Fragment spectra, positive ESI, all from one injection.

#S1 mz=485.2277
strong (>30%): 295.1555 [C16H23O5+] 423.2275 [C25H31N2O4+]
medium (5-30%): 70.0653 [C4H8N+] 72.0810 [C4H10N+] 86.0964 [C5H12N+] 180.1017 [C10H14NO2+] 244.1340 [C15H18NO2+] 294.1481 [C19H20NO2+] 316.1779 [C18H24N2O3+•] 350.1989 363.2064 [C23H27N2O2+] 424.2310 439.2236 [C25H31N2O5+] 467.2147
weak (<5%): 84.0809 [C5H10N+] 129.1022 [C6H13N2O+] 296.1620 408.2019
Annotation: Ion formula probably C26H33N2O7+. Observed at 2.7 min.

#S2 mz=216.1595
strong (>30%): 126.0912 [C7H12NO+] 154.1225 [C9H16NO+] 180.1381 [C11H18NO+] 216.1595 [C11H22NO3+ (precursor)]
medium (5-30%): 55.0547 [C4H7+] 56.0500 [C3H6N+] 72.0811 [C4H10N+] 83.0856 [C6H11+] 95.0855 [C7H11+] 109.1012 [C8H13+] 152.1435 [C10H18N+] 155.1266 157.0261 172.1330 [C9H18NO2+] 198.1485 [C11H20NO2+]
weak (<5%): 82.0653 [C5H8N+] 137.1329 [C10H17+] 173.1372
Annotation: Ion formula C11H22NO3+; adduct and structure open. Observed at 2.6 min.

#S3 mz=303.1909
strong (>30%): 144.1019 [C7H14NO2+]
medium (5-30%): 70.0654 [C4H8N+] 72.0810 [C4H10N+] 76.0396 [C2H6NO2+] 84.0809 [C5H10N+] 86.0965 [C5H12N+] 98.0965 [C6H12N+] 120.0807 [C8H10N+] 130.0497 [C5H8NO3+] 303.1915 [C14H27N2O5+ (precursor)]
weak (<5%): 69.0701 [C5H9+] 110.0712 129.1021 132.1022 143.1173
Annotation: Ion C14H27N2O5+, likely [M+H]+ of C14H26N2O5; structure open. Class: Carboxylic acids and derivatives. Observed at 2.3 min.

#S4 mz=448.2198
strong (>30%): 70.0654 [C4H8N+] 86.0964 [C5H12N+] 263.1386 [C14H19N2O3+]
medium (5-30%): 56.0499 [C3H6N+] 72.0811 [C4H10N+] 84.0445 [C4H6NO+] 84.0808 [C5H10N+] 87.0552 [C3H7N2O+] 110.0712 [C5H8N3+] 115.8413 129.1021 [C6H13N2O+] 130.0863 [C6H12NO2+] 173.1283 [C8H17N2O2+] 201.1240 [C9H17N2O3+] 221.0984 433.9373
weak (<5%): 79.9632
Annotation: Ion C21H30N5O6+, likely [M+H]+ of C21H29N5O6; structure open. Class: Polypeptides. Observed at 2.4 min.
Possible structures for C21H29N5O6 [M+H]+ (probability): CC(NC(=O)C(N)CC(N)=O)C(=O)N1CCCC1C(=O)NC(Cc1ccccc1)C(=O)O (in silico): 13%; NCC(=O)NC(CCC(N)=O)C(=O)N1CCCC1C(=O)NC(Cc1ccccc1)C(=O)O: 10%; not listed: 77%

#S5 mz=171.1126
strong (>30%): 86.0965 [C5H12N+] 130.9664 148.9771
medium (5-30%): 56.9652 72.0446 [C3H6NO+] 72.0811 [C4H10N+] 75.0554 [C2H7N2O+] 84.0809 [C5H10N+] 84.9597 88.9526 89.0710 [C3H9N2O+] 89.9398 93.0700 [C7H9+] 107.9504 125.9610 127.0388 143.1179 [C7H15N2O+]
weak (<5%): 69.0702 [C5H9+]
Annotation: Ion formula C8H15N2O2+; adduct and structure open. Observed at 0.6 min.
Possible structures for C8H14N2O2 [M+H]+ (probability): 2-methyl-5-propan-2-yl-2,5-dihydropyrazine-3,6-diol, CC1N=C(O)C(C(C)C)N=C1O: 12%; 3-(2-methylpropyl)piperazine-2,5-dione, CC(C)CC1NC(=O)CNC1=O: 4%; not listed: 84%

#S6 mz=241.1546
strong (>30%): 84.0445 [C4H6NO+] 86.0965 [C5H12N+] 132.1020 [C6H14NO2+] 197.1284 [C10H17N2O2+]
medium (5-30%): 70.0655 [C4H8N+] 72.0811 [C4H10N+] 83.0605 [C4H7N2+] 84.0809 [C5H10N+] 129.0660 [C5H9N2O2+] 129.1023 [C6H13N2O+] 180.0657 225.1592
weak (<5%): 69.0701 141.0658 [C6H9N2O2+] 141.1027 152.0707 175.1186
Annotation: Ion formula C12H21N2O3+; adduct and structure open. Observed at 0.6 min.

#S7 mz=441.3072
strong (>30%): 70.0654 [C4H8N+] 86.0964 [C5H12N+] 229.1546 [C11H21N2O3+]
medium (5-30%): 72.0811 [C4H10N+] 84.0809 [C5H10N+] 116.0706 [C5H10NO2+] 120.0809 [C8H10N+] 136.0758 [C8H10NO+] 185.1651 [C10H21N2O+] 196.0967 [C10H14NO3+] 215.1395 [C10H19N2O3+] 230.1566
weak (<5%): 71.0689 74.0604 110.0714 [C5H8N3+] 129.1020 [C6H13N2O+] 213.1598 227.1749 [C12H23N2O2+]
Annotation: Ion C22H41N4O5+, likely [M+H]+ of C22H40N4O5; structure open. Observed at 3.0 min.

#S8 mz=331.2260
strong (>30%): 85.0648 [C5H9O+] 107.0856 [C8H11+] 133.1012 [C10H13+] 135.1168 [C10H15+] 147.1165 [C11H15+] 161.1324 [C12H17+] 175.1481 [C13H19+] 295.2033 313.2155 [C21H29O2+] 331.2267 [C21H31O3+ (precursor)]
medium (5-30%): 81.0700 [C6H9+] 93.0698 [C7H9+] 95.0854 [C7H11+] 121.1011 [C9H13+] 159.1174 [C12H15+] 267.2101 271.2062 289.2160 [C19H29O2+]
Annotation: Level 3: related to the [M+H-H2O]+ ion of pregnenolone, CC(=O)C1CCC2C3CC=C4CC(O)CCC4(C)C3CCC12C, with +O2 (+31.9898 Da). Ion formula C21H31O3+. The formula is firmer than the structure. Observed at 4.1 min.

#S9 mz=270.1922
strong (>30%): 211.1437 [C11H19N2O2+] 270.1922 [C12H24N5O2+ (precursor)]
medium (5-30%): 70.0655 [C4H8N+] 72.0811 [C4H10N+] 84.0809 [C5H10N+] 86.0967 [C5H12N+] 98.0597 [C5H8NO+] 110.0714 [C5H8N3+] 114.1027 [C5H12N3+] 120.0810 [C8H10N+] 129.1022 [C6H13N2O+] 130.0867 [C6H12NO2+] 157.1084 [C6H13N4O+] 183.1490 [C10H19N2O+] 253.1665 [C12H21N4O2+]
weak (<5%): 112.0868 [C5H10N3+] 147.1123 [C6H15N2O2+] 212.1471
Annotation: Ion C12H24N5O2+, likely [M+H]+ of C12H23N5O2; structure open. Class: Carboxylic acids and derivatives. Observed at 0.7 min.
Possible structures for C12H23N5O2 [M+H]+ (probability): cyclo(L-Leu-Arg), CC(C)CC1NC(=O)C(CCCNC(=N)N)NC1=O: 19%; CCC(C)C1NC(=O)C(CCCNC(=N)N)NC1=O (in silico): 7%; not listed: 74%

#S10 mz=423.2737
strong (>30%): 323.2377 [C23H31O+] 351.2311 [C24H31O2+] 369.2420 [C24H33O3+] 387.2541 [C24H35O4+]
medium (5-30%): 95.0853 [C7H11+] 105.0697 [C8H9+] 107.0854 [C8H11+] 133.1007 [C10H13+] 145.1010 [C11H13+] 147.1170 [C11H15+] 157.1015 [C12H13+] 159.1169 [C12H15+] 197.1322 [C15H17+] 209.1314 [C16H17+] 211.1485 [C16H19+] 305.2254 [C23H29+] 341.2472 [C23H33O2+] 405.2632 [C24H37O5+]
Annotation: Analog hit: 3a-7,12-diketo-cholanic-acid | CC(CCC(=O)O)C1CCC2C3C(=O)CC4CC(O)CCC4(C)C3CC(=O)C12C | [M+H]+ | delta +18.0106 | +H2O. Ion formula C24H39O6+. Reads as water added: a hydrated form, or a less dehydrated ion of the same compound. The link is tentative. Observed at 3.8 min.

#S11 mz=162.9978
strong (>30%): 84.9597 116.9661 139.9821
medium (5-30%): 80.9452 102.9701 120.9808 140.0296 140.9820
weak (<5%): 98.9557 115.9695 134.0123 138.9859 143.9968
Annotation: Unassigned. Observed at 1.8 min.

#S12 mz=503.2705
strong (>30%): 86.0965 [C5H12N+] 243.1338 [C11H19N2O4+]
medium (5-30%): 70.0653 [C4H8N+] 72.0810 [C4H10N+] 84.0443 [C4H6NO+] 84.0807 [C5H10N+] 102.0550 [C4H8NO2+] 129.1018 [C6H13N2O+] 148.0609 [C5H10NO4+] 197.1286 [C10H17N2O2+] 215.1391 [C10H19N2O3+] 229.1550 [C11H21N2O3+] 261.1442 [C11H21N2O5+]
weak (<5%): 50.0065 132.1014 [C6H14NO2+] 154.1589 [C10H20N+]
Annotation: Ion formula C22H39N4O9+; adduct and structure open. Class: Polypeptides. Observed at 2.5 min.

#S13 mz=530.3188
strong (>30%): 70.0654 [C4H8N+] 72.0810 [C4H10N+] 86.0965 [C5H12N+] 201.1230 [C9H17N2O3+] 229.1190 [C10H17N2O4+]
medium (5-30%): 84.0447 [C4H6NO+] 84.0808 [C5H10N+] 102.0549 [C4H8NO2+] 129.1021 [C6H13N2O+] 132.1020 [C6H14NO2+] 143.1177 [C7H15N2O+] 171.1128 [C8H15N2O2+] 183.1128 [C9H15N2O2+] 185.1643 [C10H21N2O+] 201.0864 [C8H13N2O4+] 203.1373 310.1762 [C15H24N3O4+] 328.1873 [C15H26N3O5+]
Annotation: Ion C24H44N5O8+, likely [M+H]+ of C24H43N5O8; structure open. Class: Carboxylic acids and derivatives. Observed at 2.9 min.

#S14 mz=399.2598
strong (>30%): 70.0654 [C4H8N+] 86.0965 [C5H12N+] 229.1546 [C11H21N2O3+]
medium (5-30%): 71.0857 [C5H11+] 72.0811 [C4H10N+] 84.0807 [C5H10N+] 110.0712 [C5H8N3+] 112.0759 120.0808 [C8H10N+] 129.0547 [C6H9O3+] 129.1020 [C6H13N2O+] 132.1017 [C6H14NO2+] 143.1177 [C7H15N2O+]
weak (<5%): 84.0445 [C4H6NO+] 87.0995 111.0434 [C6H7O2+] 126.0915 [C7H12NO+] 248.2467
Annotation: Ion C19H35N4O5+, likely [M+H]+ of C19H34N4O5; structure open. Class: Polypeptides. Observed at 3.0 min.
Possible structures for C19H34N4O5 [M+H]+ (probability): CCC(C)C(NC(=O)CN)C(=O)NC(C(=O)N1CCCC1C(=O)O)C(C)CC (in silico): 7%; CCC(C)C(NC(=O)CN)C(=O)NC(CC(C)C)C(=O)N1CCCC1C(=O)O (in silico): 6%; not listed: 87%

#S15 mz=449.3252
strong (>30%): 69.0702 [C5H9+] 81.0700 [C6H9+] 93.0699 [C7H9+] 95.0855 [C7H11+] 107.0853 [C8H11+] 109.1014 [C8H13+] 119.0852 [C9H11+] 121.1012 [C9H13+] 147.1169 [C11H15+] 159.1167 [C12H15+] 165.1271 [C11H17O+] 187.1480 [C14H19+] 395.2994 413.3058 [C27H41O3+] 431.3132 [C27H43O4+]
medium (5-30%): 99.0802 133.1009 [C10H13+] 157.1015 [C12H13+]
Annotation: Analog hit: cholic acid | CC(CCC(=O)O)C1CCC2C3C(O)CC4CC(O)CCC4(C)C3CC(O)C12C | [M+H-H2O]+ | delta +58.0419 | +C3H6O. That gives C27H45O5+. The formula is firmer than the structure. Observed at 4.5 min.

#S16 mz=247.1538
strong (>30%): 147.1168 [C11H15+] 165.1273 [C11H17O+] 229.1432 [C12H21O4+]
medium (5-30%): 81.0699 [C6H9+] 91.0543 [C7H7+] 97.0648 [C6H9O+] 105.0699 [C8H9+] 107.0853 [C8H11+] 119.0856 [C9H11+] 121.1010 [C9H13+] 123.1170 [C9H15+] 124.0868 157.1011 [C12H13+] 175.1115 [C12H15O+] 193.1226 [C12H17O2+] 211.1329 [C12H19O3+]
weak (<5%): 69.0703 230.1470
Annotation: Ion C12H23O5+, likely [M+H]+ of C12H22O5; structure open. Observed at 3.4 min.
Possible structures for C12H22O5 [M+H]+ (probability): 3-hydroxydodecanedioic acid, O=C(O)CCCCCCCCC(O)CC(=O)O: 43%; 6-hydroxydodecanedioic acid, O=C(O)CCCCCC(O)CCCCC(=O)O: 8%; 5-hydroxydodecanedioic acid, O=C(O)CCCCCCC(O)CCCC(=O)O: 5%; not listed: 44%

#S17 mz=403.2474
strong (>30%): 209.1328 [C16H17+] 333.2206 351.2319 369.2425 387.2531
medium (5-30%): 95.0855 [C7H11+] 107.0855 [C8H11+] 119.0854 [C9H11+] 145.1014 [C11H13+] 157.1011 [C12H13+] 159.1168 [C12H15+] 199.1480 [C15H19+] 223.1484 [C17H19+] 227.1429 [C16H19O+] 315.2108 352.2358 370.2453 388.2528
Annotation: Level 3: related to the [M+H]+ ion of 3a-7,12-diketo-cholanic-acid, CC(CCC(=O)O)C1CCC2C3C(=O)CC4CC(O)CCC4(C)C3CC(=O)C12C, with -H2 (-2.0157 Da). So [M+H]+ of C24H34O5. The formula is firmer than the structure. Observed at 4.0 min.

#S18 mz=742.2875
strong (>30%): 132.1019 [C6H14NO2+] 173.1285 [C8H17N2O2+] 219.1340 [C9H19N2O4+]
medium (5-30%): 60.0448 [C2H6NO+] 86.0965 [C5H12N+] 111.0441 [C6H7O2+] 128.0706 [C6H10NO2+] 201.1233 [C9H17N2O3+] 244.0821 [C10H14NO6+] 262.0918 [C10H16NO7+] 286.0920 [C12H16NO7+] 304.1009 439.1921 [C17H31N2O11+]
weak (<5%): 110.0598 [C6H8NO+] 134.0449 [C4H8NO4+] 200.0916 220.1370 242.1016 [C11H16NO5+]
Annotation: Ion C29H48N3O19+; neutral C29H47N3O19, RDBE 8; structure open. Observed at 0.6 min.

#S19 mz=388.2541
strong (>30%): 89.0597 [C4H9O2+] 133.0859 [C6H13O3+]
medium (5-30%): 70.0654 72.0811 84.0809 86.0964 129.1022 150.0555 [C8H8NO2+] 177.1121 [C8H17O4+] 289.1534 307.1657 371.2273 [C16H35O9+]
weak (<5%): 74.0602 84.0445 110.0715 120.0807 140.0683 327.2014
Annotation: Ion formula C16H38NO9+; adduct and structure open. Class: Organooxygen compounds. Observed at 2.4 min.

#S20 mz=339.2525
strong (>30%): 95.0854 [C7H11+] 119.0854 [C9H11+] 121.1009 [C9H13+] 126.0911 135.1164 [C10H15+] 189.1636 [C14H21+] 191.1792 [C14H23+] 207.1741 [C14H23O+] 213.1277 259.1319 277.1418 303.2310 [C20H31O2+]
medium (5-30%): 109.1009 [C8H13+] 147.1160 [C11H15+] 161.1324 [C12H17+] 162.0673 [C10H10O2+•] 201.1026 293.1190
Annotation: Ion C20H35O4+, likely [M+H]+ of C20H34O4; structure open. Observed at 3.7 min.

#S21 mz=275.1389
strong (>30%): 70.0654 [C4H8N+]
medium (5-30%): 84.0806 [C5H10N+] 86.0964 [C5H12N+] 120.0807 [C8H10N+] 275.1378 [C15H19N2O3+ (precursor)]
weak (<5%): 69.0701 72.0810 116.0706 [C5H10NO2+]
Annotation: Ion formula C15H19N2O3+; adduct and structure open. Class: Carboxylic acids and derivatives. Observed at 2.2 min.

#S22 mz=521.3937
strong (>30%): 84.0809 [C5H10N+] 129.1021 [C6H13N2O+] 130.0861 [C6H12NO2+] 147.1125 [C6H15N2O2+] 390.3000 [C24H40NO3+] 485.3764 503.3891 521.3933 [C30H53N2O5+ (precursor)]
medium (5-30%): 95.0855 [C7H11+] 107.0853 [C8H11+] 109.1009 [C8H13+] 121.1011 [C9H13+] 133.1013 [C10H13+] 159.1171 [C12H15+] 161.1320 [C12H17+] 321.2564 339.2686 372.2876
Annotation: Ion C30H53N2O5+, likely [M+H]+ of C30H52N2O5; structure open. Class: Steroids and steroid derivatives. Observed at 4.1 min.

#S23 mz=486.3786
strong (>30%): 379.2995 397.3101 [C27H41O2+] 415.3221 [C27H43O3+]
medium (5-30%): 81.0700 [C6H9+] 95.0853 [C7H11+] 105.0697 [C8H9+] 107.0858 [C8H11+] 109.1011 [C8H13+] 119.0856 [C9H11+] 121.1011 [C9H13+] 123.1166 [C9H15+] 135.1164 [C10H15+] 145.1011 [C11H13+] 159.1169 [C12H15+] 173.1327 [C13H17+] 253.1946 [C19H25+] 398.3143 433.3329 [C27H45O4+]
Annotation: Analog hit: trihydroxycholestanoic acid | CC(CCCC(C)C1CCC2C3C(O)CC4CC(O)CCC4(C)C3CC(O)C12C)C(=O)O | [M+NH4]+ | delta +18.0106 | +H2O. Ion formula C27H52NO6+. The scaffold is a hypothesis. Observed at 4.5 min.

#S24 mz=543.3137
strong (>30%): 70.0655 [C4H8N+] 86.0964 [C5H12N+] 200.1393 [C9H18N3O2+] 203.1026 [C8H15N2O4+] 228.1344 [C10H18N3O3+]
medium (5-30%): 72.0811 [C4H10N+] 84.0808 [C5H10N+] 155.1177 [C8H15N2O+] 183.1126 [C9H15N2O2+] 229.1546 [C11H21N2O3+] 316.1865 [C14H26N3O5+] 341.2186
weak (<5%): 116.0709 120.0804 141.1018 [C7H13N2O+] 215.1393 309.3348 452.1669
Annotation: Ion C24H43N6O8+, likely [M+H]+ of C24H42N6O8; structure open. Observed at 2.6 min.

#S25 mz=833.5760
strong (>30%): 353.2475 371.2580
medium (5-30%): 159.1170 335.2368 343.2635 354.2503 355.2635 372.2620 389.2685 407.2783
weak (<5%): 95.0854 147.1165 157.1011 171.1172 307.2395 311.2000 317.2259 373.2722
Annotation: No annotation. Observed at 4.3 min.

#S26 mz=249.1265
strong (>30%): 72.0811 [C4H10N+] 104.0528 [C4H10NS+]
medium (5-30%): 55.0548 [C4H7+] 56.0500 [C3H6N+] 61.0110 [C2H5S+] 84.0809 [C5H10N+] 86.0966 [C5H12N+] 150.0584 [C5H12NO2S+] 201.1236 [C9H17N2O3+] 249.1267 [C10H21N2O3S+ (precursor)]
weak (<5%): 70.0654 74.0602 84.0444 110.0715 129.1023 133.0314 [C5H9O2S+] 155.1179 203.1213
Annotation: Ion C10H21N2O3S+, likely [M+H]+ of C10H20N2O3S; structure open. Class: Carboxylic acids and derivatives. Observed at 0.5 min.

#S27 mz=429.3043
strong (>30%): 70.0654 [C4H8N+] 86.0965 [C5H12N+]
medium (5-30%): 72.0811 [C4H10N+] 84.0447 [C4H6NO+] 84.0809 [C5H10N+] 110.0709 [C5H8N3+] 129.1025 [C6H13N2O+] 199.1799 [C11H23N2O+] 203.1387 [C9H19N2O3+] 227.1755 [C12H23N2O2+] 229.1542 [C11H21N2O3+]
weak (<5%): 69.0620 71.0685 120.0808 [C8H10N+] 132.1015 178.8995 185.1649 [C10H21N2O+] 375.1888
Annotation: Ion C21H41N4O5+, likely [M+H]+ of C21H40N4O5; structure open. Observed at 2.9 min.

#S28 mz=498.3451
strong (>30%): 75.0265 108.0478 145.1012 [C11H13+] 391.2616 398.3055 [C26H40NO2+] 409.2721 [C27H37O3+] 427.2834 [C27H39O4+] 445.2946 [C27H41O5+] 462.3027 481.2909
medium (5-30%): 81.0701 [C6H9+] 95.0857 [C7H11+] 109.1011 [C8H13+] 121.1012 [C9H13+] 199.1477 [C15H19+] 337.2508 [C24H33O+] 444.2926 453.2577
Annotation: Ion formula C27H48NO7+; adduct and structure open. Class: Steroids and steroid derivatives. Observed at 4.3 min.

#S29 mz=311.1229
strong (>30%): 84.0444 [C4H6NO+] 84.0809 86.0965 120.0809 136.0758 [C8H10NO+] 165.0547 [C9H9O3+] 182.0813 [C9H12NO3+]
medium (5-30%): 70.0654 72.0811 81.0336 123.0439 [C7H7O2+] 129.1022 130.0499 [C5H8NO3+] 136.0622 147.0443 [C9H7O2+] 177.1021 202.0862 [C12H12NO2+] 213.1236
Annotation: Tentative: Glutamyltyrosine (C14H18N2O6, [M+H]+), NC(CCC(=O)NC(Cc1ccc(O)cc1)C(=O)O)C(=O)O, or a close isomer. The spectrum does not separate it from alpha-Glutamyl-Tyrosine (NC(CCC(=O)O)C(=O)NC(Cc1ccc(O)cc1)C(=O)O). Belongs to Organic acids and derivatives / Carboxylic acids and derivatives. Observed at 0.6 min.

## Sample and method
Species: Rattus norvegicus
MS platform: maXis
Study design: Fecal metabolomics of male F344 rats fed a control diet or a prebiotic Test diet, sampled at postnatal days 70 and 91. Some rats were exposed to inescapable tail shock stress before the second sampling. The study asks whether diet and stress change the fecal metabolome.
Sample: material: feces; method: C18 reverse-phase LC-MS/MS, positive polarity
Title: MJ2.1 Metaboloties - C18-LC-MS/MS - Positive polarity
